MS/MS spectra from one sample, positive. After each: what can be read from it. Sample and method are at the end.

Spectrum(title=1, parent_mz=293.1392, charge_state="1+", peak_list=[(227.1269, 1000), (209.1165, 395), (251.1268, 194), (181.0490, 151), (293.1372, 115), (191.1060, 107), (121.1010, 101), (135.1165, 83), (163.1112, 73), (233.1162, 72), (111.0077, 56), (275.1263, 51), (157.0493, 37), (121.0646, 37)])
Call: Likely formula C16H20O5 ([M+H]+, ion C16H21O5+). Estimated probability 0.88. Retention 1953 s.
Assigned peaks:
- 111.0077 C5H3O3+ (loss of C11H18O2)
- 121.1010 C9H13+ (loss of C7H8O5)
- 135.1165 C10H15+ (loss of C6H6O5)
- 163.1112 C11H15O+ (loss of C5H6O4)
- 181.0490 C9H9O4+ (loss of C7H12O)
- 191.1060 C12H15O2+ (loss of C4H6O3)
- 209.1165 C12H17O3+ (loss of C4H4O2)
- 227.1269 C12H19O4+ (loss of C4H2O)
- 233.1162 C14H17O3+ (loss of C2H4O2)
- 251.1268 C14H19O4+ (loss of C2H2O)
- 275.1263 C16H19O4+ (loss of H2O)
- 293.1372 C16H21O5+ precursor

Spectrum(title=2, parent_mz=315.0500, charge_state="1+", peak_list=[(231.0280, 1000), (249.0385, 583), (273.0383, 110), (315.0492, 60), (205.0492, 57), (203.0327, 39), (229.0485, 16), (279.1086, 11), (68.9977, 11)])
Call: Ion formula probably C16H11O7+. Estimated probability 0.87. Retention 1953 s.
Assigned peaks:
- 231.0280 C12H7O5+ (loss of C4H4O2)
- 249.0385 C12H9O6+ (loss of C4H2O)
- 273.0383 C14H9O6+ (loss of C2H2O)
- 315.0492 C16H11O7+ precursor
Candidates, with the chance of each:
- Cc1c2c(cc(O)c1-c1cc(O)cc(=O)o1)C(=O)C(=O)C=C2O as [M+H]+, p=14%
- (4,6-diacetyloxy-5,8-dioxonaphthalen-1-yl) acetate, CC(=O)OC1=CC(=O)c2c(OC(C)=O)ccc(OC(C)=O)c2C1=O as [M+H-H2O]+, p=9%
- not listed, p=77%

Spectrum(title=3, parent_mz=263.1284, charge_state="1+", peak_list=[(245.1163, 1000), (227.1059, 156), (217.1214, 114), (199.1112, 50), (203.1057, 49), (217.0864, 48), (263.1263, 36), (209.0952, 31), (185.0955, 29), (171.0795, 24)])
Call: Likely formula C15H18O4 ([M+H]+, ion C15H19O4+). Estimated probability 0.97. Retention 1953 s.
Assigned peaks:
- 199.1112 C14H15O+ (loss of CH2O2 + H2O)
- 203.1057 C13H15O2+ (loss of C2H4O2)
- 217.0864 C13H13O3+ (loss of C2H6O)
- 217.1214 C14H17O2+ (loss of CH2O2)
- 227.1059 C15H15O2+ (loss of 2 H2O)
- 245.1163 C15H17O3+ (loss of H2O)
- 263.1263 C15H19O4+ precursor

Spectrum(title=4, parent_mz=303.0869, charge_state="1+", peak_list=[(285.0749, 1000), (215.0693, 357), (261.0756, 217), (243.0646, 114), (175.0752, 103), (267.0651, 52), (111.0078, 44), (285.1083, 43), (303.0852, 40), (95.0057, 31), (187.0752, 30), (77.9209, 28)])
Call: Likely formula C16H14O6 ([M+H]+, ion C16H15O6+). Estimated probability 0.98. Retention 1954 s.
Assigned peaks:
- 111.0078 C5H3O3+ (loss of C11H12O3)
- 175.0752 C11H11O2+ (loss of C5H4O4)
- 215.0693 C13H11O3+ (loss of C3H4O3)
- 243.0646 C14H11O4+ (loss of C2H4O2)
- 261.0756 C14H13O5+ (loss of C2H2O)
- 267.0651 C16H11O4+ (loss of 2 H2O)
- 285.0749 C16H13O5+ (loss of H2O)
- 303.0852 C16H15O6+ precursor
Candidates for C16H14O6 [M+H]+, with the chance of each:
- EM18, CC1(O)CC(=O)c2c(O)cccc2C1c1cc(=O)cc(O)o1, p=20%
- CC1(O)CC(=O)c2c(Cc3cc(O)cc(=O)o3)cccc2O1, p=17%
- Mutactin, Cc1cc(O)c2c(c1-c1cc(=O)cc(O)o1)CC(O)CC2=O, p=9%
- not listed, p=54%

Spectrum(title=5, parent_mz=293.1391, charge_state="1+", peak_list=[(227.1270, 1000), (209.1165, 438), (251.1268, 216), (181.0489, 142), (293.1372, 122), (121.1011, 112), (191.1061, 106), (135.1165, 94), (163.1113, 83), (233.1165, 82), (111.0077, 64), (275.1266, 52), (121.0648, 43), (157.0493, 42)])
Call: Likely formula C16H20O5 ([M+H]+, ion C16H21O5+). Estimated probability 0.88. Retention 1955 s.
Assigned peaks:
- 111.0077 C5H3O3+ (loss of C11H18O2)
- 121.0648 C8H9O+ (loss of C8H12O4)
- 121.1011 C9H13+ (loss of C7H8O5)
- 135.1165 C10H15+ (loss of C6H6O5)
- 157.0493 C7H9O4+ (loss of C9H12O)
- 163.1113 C11H15O+ (loss of C5H6O4)
- 181.0489 C9H9O4+ (loss of C7H12O)
- 191.1061 C12H15O2+ (loss of C4H6O3)
- 209.1165 C12H17O3+ (loss of C4H4O2)
- 227.1270 C12H19O4+ (loss of C4H2O)
- 233.1165 C14H17O3+ (loss of C2H4O2)
- 251.1268 C14H19O4+ (loss of C2H2O)
- 275.1266 C16H19O4+ (loss of H2O)
- 293.1372 C16H21O5+ precursor

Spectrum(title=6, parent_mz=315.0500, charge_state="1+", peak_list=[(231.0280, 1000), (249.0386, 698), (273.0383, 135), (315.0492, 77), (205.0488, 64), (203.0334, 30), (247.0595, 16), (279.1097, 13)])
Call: Ion formula probably C16H11O7+. Estimated probability 0.87. Retention 1955 s.
Assigned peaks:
- 231.0280 C12H7O5+ (loss of C4H4O2)
- 249.0386 C12H9O6+ (loss of C4H2O)
- 273.0383 C14H9O6+ (loss of C2H2O)
- 315.0492 C16H11O7+ precursor
Candidates, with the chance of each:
- Cc1c2c(cc(O)c1-c1cc(O)cc(=O)o1)C(=O)C(=O)C=C2O as [M+H]+, p=14%
- (4,6-diacetyloxy-5,8-dioxonaphthalen-1-yl) acetate, CC(=O)OC1=CC(=O)c2c(OC(C)=O)ccc(OC(C)=O)c2C1=O as [M+H-H2O]+, p=9%
- not listed, p=77%

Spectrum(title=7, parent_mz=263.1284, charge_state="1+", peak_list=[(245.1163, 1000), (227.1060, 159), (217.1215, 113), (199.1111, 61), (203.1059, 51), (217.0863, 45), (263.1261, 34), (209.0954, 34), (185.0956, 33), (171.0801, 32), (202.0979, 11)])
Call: Likely formula C15H18O4 ([M+H]+, ion C15H19O4+). Estimated probability 0.97. Retention 1955 s.
Assigned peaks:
- 199.1111 C14H15O+ (loss of CH2O2 + H2O)
- 203.1059 C13H15O2+ (loss of C2H4O2)
- 217.0863 C13H13O3+ (loss of C2H6O)
- 217.1215 C14H17O2+ (loss of CH2O2)
- 227.1060 C15H15O2+ (loss of 2 H2O)
- 245.1163 C15H17O3+ (loss of H2O)
- 263.1261 C15H19O4+ precursor

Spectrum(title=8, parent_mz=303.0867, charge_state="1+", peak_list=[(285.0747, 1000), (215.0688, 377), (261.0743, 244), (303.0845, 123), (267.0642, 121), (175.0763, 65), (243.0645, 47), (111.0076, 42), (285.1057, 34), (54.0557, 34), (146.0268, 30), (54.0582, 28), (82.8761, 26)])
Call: Likely formula C16H14O6 ([M+H]+, ion C16H15O6+). Estimated probability 0.98. Retention 1956 s.
Assigned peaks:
- 111.0076 C5H3O3+ (loss of C11H12O3)
- 215.0688 C13H11O3+ (loss of C3H4O3)
- 243.0645 C14H11O4+ (loss of C2H4O2)
- 261.0743 C14H13O5+ (loss of C2H2O)
- 267.0642 C16H11O4+ (loss of 2 H2O)
- 285.0747 C16H13O5+ (loss of H2O)
- 303.0845 C16H15O6+ precursor
Candidates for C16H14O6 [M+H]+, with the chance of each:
- EM18, CC1(O)CC(=O)c2c(O)cccc2C1c1cc(=O)cc(O)o1, p=20%
- CC1(O)CC(=O)c2c(Cc3cc(O)cc(=O)o3)cccc2O1, p=17%
- Mutactin, Cc1cc(O)c2c(c1-c1cc(=O)cc(O)o1)CC(O)CC2=O, p=9%
- not listed, p=54%

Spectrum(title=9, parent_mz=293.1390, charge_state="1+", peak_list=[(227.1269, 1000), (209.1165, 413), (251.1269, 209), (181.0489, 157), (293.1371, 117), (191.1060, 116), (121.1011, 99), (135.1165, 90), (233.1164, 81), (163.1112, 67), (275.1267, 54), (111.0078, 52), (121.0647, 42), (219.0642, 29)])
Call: Likely formula C16H20O5 ([M+H]+, ion C16H21O5+). Estimated probability 0.88. Retention 1956 s.
Assigned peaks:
- 111.0078 C5H3O3+ (loss of C11H18O2)
- 121.0647 C8H9O+ (loss of C8H12O4)
- 121.1011 C9H13+ (loss of C7H8O5)
- 135.1165 C10H15+ (loss of C6H6O5)
- 163.1112 C11H15O+ (loss of C5H6O4)
- 181.0489 C9H9O4+ (loss of C7H12O)
- 191.1060 C12H15O2+ (loss of C4H6O3)
- 209.1165 C12H17O3+ (loss of C4H4O2)
- 227.1269 C12H19O4+ (loss of C4H2O)
- 233.1164 C14H17O3+ (loss of C2H4O2)
- 251.1269 C14H19O4+ (loss of C2H2O)
- 275.1267 C16H19O4+ (loss of H2O)
- 293.1371 C16H21O5+ precursor

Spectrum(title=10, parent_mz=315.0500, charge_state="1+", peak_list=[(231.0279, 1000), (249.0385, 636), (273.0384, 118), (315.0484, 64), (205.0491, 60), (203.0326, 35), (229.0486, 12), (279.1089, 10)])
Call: Ion formula probably C16H11O7+. Estimated probability 0.87. Retention 1956 s.
Assigned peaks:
- 231.0279 C12H7O5+ (loss of C4H4O2)
- 249.0385 C12H9O6+ (loss of C4H2O)
- 273.0384 C14H9O6+ (loss of C2H2O)
- 315.0484 C16H11O7+ precursor
Candidates, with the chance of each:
- Cc1c2c(cc(O)c1-c1cc(O)cc(=O)o1)C(=O)C(=O)C=C2O as [M+H]+, p=14%
- (4,6-diacetyloxy-5,8-dioxonaphthalen-1-yl) acetate, CC(=O)OC1=CC(=O)c2c(OC(C)=O)ccc(OC(C)=O)c2C1=O as [M+H-H2O]+, p=9%
- not listed, p=77%

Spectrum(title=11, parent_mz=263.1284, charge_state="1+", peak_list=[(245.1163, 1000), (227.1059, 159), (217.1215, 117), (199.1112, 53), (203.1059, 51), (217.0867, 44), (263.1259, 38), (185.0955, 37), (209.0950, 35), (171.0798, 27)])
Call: Likely formula C15H18O4 ([M+H]+, ion C15H19O4+). Estimated probability 0.97. Retention 1956 s.
Assigned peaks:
- 199.1112 C14H15O+ (loss of CH2O2 + H2O)
- 203.1059 C13H15O2+ (loss of C2H4O2)
- 217.0867 C13H13O3+ (loss of C2H6O)
- 217.1215 C14H17O2+ (loss of CH2O2)
- 227.1059 C15H15O2+ (loss of 2 H2O)
- 245.1163 C15H17O3+ (loss of H2O)
- 263.1259 C15H19O4+ precursor

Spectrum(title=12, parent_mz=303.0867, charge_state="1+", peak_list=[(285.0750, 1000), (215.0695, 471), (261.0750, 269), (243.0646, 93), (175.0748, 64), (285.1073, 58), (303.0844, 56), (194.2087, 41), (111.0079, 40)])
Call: Likely formula C16H14O6 ([M+H]+, ion C16H15O6+). Estimated probability 0.98. Retention 1957 s.
Assigned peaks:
- 175.0748 C11H11O2+ (loss of C5H4O4)
- 215.0695 C13H11O3+ (loss of C3H4O3)
- 243.0646 C14H11O4+ (loss of C2H4O2)
- 261.0750 C14H13O5+ (loss of C2H2O)
- 285.0750 C16H13O5+ (loss of H2O)
- 303.0844 C16H15O6+ precursor
Candidates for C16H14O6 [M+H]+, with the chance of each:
- EM18, CC1(O)CC(=O)c2c(O)cccc2C1c1cc(=O)cc(O)o1, p=20%
- CC1(O)CC(=O)c2c(Cc3cc(O)cc(=O)o3)cccc2O1, p=17%
- Mutactin, Cc1cc(O)c2c(c1-c1cc(=O)cc(O)o1)CC(O)CC2=O, p=9%
- not listed, p=54%

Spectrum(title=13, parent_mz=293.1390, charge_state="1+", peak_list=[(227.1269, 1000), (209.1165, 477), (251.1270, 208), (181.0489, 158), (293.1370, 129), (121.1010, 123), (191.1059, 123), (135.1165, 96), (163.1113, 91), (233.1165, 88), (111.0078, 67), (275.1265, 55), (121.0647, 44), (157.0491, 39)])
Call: Likely formula C16H20O5 ([M+H]+, ion C16H21O5+). Estimated probability 0.88. Retention 1957 s.
Assigned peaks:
- 111.0078 C5H3O3+ (loss of C11H18O2)
- 121.0647 C8H9O+ (loss of C8H12O4)
- 121.1010 C9H13+ (loss of C7H8O5)
- 135.1165 C10H15+ (loss of C6H6O5)
- 163.1113 C11H15O+ (loss of C5H6O4)
- 181.0489 C9H9O4+ (loss of C7H12O)
- 191.1059 C12H15O2+ (loss of C4H6O3)
- 209.1165 C12H17O3+ (loss of C4H4O2)
- 227.1269 C12H19O4+ (loss of C4H2O)
- 233.1165 C14H17O3+ (loss of C2H4O2)
- 251.1270 C14H19O4+ (loss of C2H2O)
- 275.1265 C16H19O4+ (loss of H2O)
- 293.1370 C16H21O5+ precursor

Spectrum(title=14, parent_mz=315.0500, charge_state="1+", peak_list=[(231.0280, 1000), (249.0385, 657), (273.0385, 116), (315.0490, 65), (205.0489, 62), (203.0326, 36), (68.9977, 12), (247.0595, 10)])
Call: Ion formula probably C16H11O7+. Estimated probability 0.87. Retention 1957 s.
Assigned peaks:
- 231.0280 C12H7O5+ (loss of C4H4O2)
- 249.0385 C12H9O6+ (loss of C4H2O)
- 273.0385 C14H9O6+ (loss of C2H2O)
- 315.0490 C16H11O7+ precursor
Candidates, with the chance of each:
- Cc1c2c(cc(O)c1-c1cc(O)cc(=O)o1)C(=O)C(=O)C=C2O as [M+H]+, p=14%
- (4,6-diacetyloxy-5,8-dioxonaphthalen-1-yl) acetate, CC(=O)OC1=CC(=O)c2c(OC(C)=O)ccc(OC(C)=O)c2C1=O as [M+H-H2O]+, p=9%
- not listed, p=77%

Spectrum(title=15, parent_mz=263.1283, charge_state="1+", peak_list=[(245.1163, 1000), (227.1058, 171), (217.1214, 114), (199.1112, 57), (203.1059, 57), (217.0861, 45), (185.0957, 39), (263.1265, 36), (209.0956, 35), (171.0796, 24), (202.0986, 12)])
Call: Likely formula C15H18O4 ([M+H]+, ion C15H19O4+). Estimated probability 0.97. Retention 1958 s.
Assigned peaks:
- 199.1112 C14H15O+ (loss of CH2O2 + H2O)
- 203.1059 C13H15O2+ (loss of C2H4O2)
- 217.0861 C13H13O3+ (loss of C2H6O)
- 217.1214 C14H17O2+ (loss of CH2O2)
- 227.1058 C15H15O2+ (loss of 2 H2O)
- 245.1163 C15H17O3+ (loss of H2O)
- 263.1265 C15H19O4+ precursor

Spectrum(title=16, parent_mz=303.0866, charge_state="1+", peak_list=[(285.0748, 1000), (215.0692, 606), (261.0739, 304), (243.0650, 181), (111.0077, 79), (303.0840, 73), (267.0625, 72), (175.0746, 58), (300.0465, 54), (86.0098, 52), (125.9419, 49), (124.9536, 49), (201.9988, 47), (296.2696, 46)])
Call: Likely formula C16H14O6 ([M+H]+, ion C16H15O6+). Estimated probability 0.97. Retention 1959 s.
Assigned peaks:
- 111.0077 C5H3O3+ (loss of C11H12O3)
- 175.0746 C11H11O2+ (loss of C5H4O4)
- 215.0692 C13H11O3+ (loss of C3H4O3)
- 243.0650 C14H11O4+ (loss of C2H4O2)
- 261.0739 C14H13O5+ (loss of C2H2O)
- 285.0748 C16H13O5+ (loss of H2O)
- 303.0840 C16H15O6+ precursor
Candidates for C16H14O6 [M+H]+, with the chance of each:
- EM18, CC1(O)CC(=O)c2c(O)cccc2C1c1cc(=O)cc(O)o1, p=20%
- CC1(O)CC(=O)c2c(Cc3cc(O)cc(=O)o3)cccc2O1, p=17%
- Mutactin, Cc1cc(O)c2c(c1-c1cc(=O)cc(O)o1)CC(O)CC2=O, p=9%
- not listed, p=54%

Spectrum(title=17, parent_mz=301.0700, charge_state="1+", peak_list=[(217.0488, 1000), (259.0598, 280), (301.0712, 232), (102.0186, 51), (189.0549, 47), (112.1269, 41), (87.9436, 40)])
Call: The ion is C16H13O6+. Estimated probability 1.00. Retention 1959 s.
Assigned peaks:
- 189.0549 C11H9O3+ (loss of C5H4O3)
- 217.0488 C12H9O4+ (loss of C4H4O2)
- 259.0598 C14H11O5+ (loss of C2H2O)
- 301.0712 C16H13O6+ precursor

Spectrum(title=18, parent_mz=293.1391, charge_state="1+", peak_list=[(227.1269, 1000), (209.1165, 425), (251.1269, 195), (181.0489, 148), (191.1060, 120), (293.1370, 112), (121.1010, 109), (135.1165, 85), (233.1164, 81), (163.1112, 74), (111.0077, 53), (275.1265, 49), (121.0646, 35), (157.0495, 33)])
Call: Likely formula C16H20O5 ([M+H]+, ion C16H21O5+). Estimated probability 0.88. Retention 1959 s.
Assigned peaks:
- 111.0077 C5H3O3+ (loss of C11H18O2)
- 121.1010 C9H13+ (loss of C7H8O5)
- 135.1165 C10H15+ (loss of C6H6O5)
- 163.1112 C11H15O+ (loss of C5H6O4)
- 181.0489 C9H9O4+ (loss of C7H12O)
- 191.1060 C12H15O2+ (loss of C4H6O3)
- 209.1165 C12H17O3+ (loss of C4H4O2)
- 227.1269 C12H19O4+ (loss of C4H2O)
- 233.1164 C14H17O3+ (loss of C2H4O2)
- 251.1269 C14H19O4+ (loss of C2H2O)
- 275.1265 C16H19O4+ (loss of H2O)
- 293.1370 C16H21O5+ precursor

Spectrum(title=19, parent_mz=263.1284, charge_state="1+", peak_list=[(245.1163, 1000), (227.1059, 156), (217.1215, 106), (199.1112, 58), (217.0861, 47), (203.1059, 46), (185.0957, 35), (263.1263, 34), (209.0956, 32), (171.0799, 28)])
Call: Likely formula C15H18O4 ([M+H]+, ion C15H19O4+). Estimated probability 0.97. Retention 1959 s.
Assigned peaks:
- 199.1112 C14H15O+ (loss of CH2O2 + H2O)
- 203.1059 C13H15O2+ (loss of C2H4O2)
- 217.0861 C13H13O3+ (loss of C2H6O)
- 217.1215 C14H17O2+ (loss of CH2O2)
- 227.1059 C15H15O2+ (loss of 2 H2O)
- 245.1163 C15H17O3+ (loss of H2O)
- 263.1263 C15H19O4+ precursor

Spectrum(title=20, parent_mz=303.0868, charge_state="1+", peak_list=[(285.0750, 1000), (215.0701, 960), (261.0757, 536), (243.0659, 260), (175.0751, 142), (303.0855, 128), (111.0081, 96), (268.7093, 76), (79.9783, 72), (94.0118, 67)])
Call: Likely formula C16H14O6 ([M+H]+, ion C16H15O6+). Estimated probability 0.98. Retention 1960 s.
Assigned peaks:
- 111.0081 C5H3O3+ (loss of C11H12O3)
- 175.0751 C11H11O2+ (loss of C5H4O4)
- 215.0701 C13H11O3+ (loss of C3H4O3)
- 243.0659 C14H11O4+ (loss of C2H4O2)
- 261.0757 C14H13O5+ (loss of C2H2O)
- 285.0750 C16H13O5+ (loss of H2O)
- 303.0855 C16H15O6+ precursor
Candidates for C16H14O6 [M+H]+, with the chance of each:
- EM18, CC1(O)CC(=O)c2c(O)cccc2C1c1cc(=O)cc(O)o1, p=20%
- CC1(O)CC(=O)c2c(Cc3cc(O)cc(=O)o3)cccc2O1, p=17%
- Mutactin, Cc1cc(O)c2c(c1-c1cc(=O)cc(O)o1)CC(O)CC2=O, p=9%
- not listed, p=54%

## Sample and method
Source: Streptomyces coelicolor
Mass spectrometer: Diones UltiMate 3000
Preparation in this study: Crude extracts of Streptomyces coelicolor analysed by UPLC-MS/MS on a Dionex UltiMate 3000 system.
Data set: Streptomyces data August 2019
Tags: Streptomyces
Accession: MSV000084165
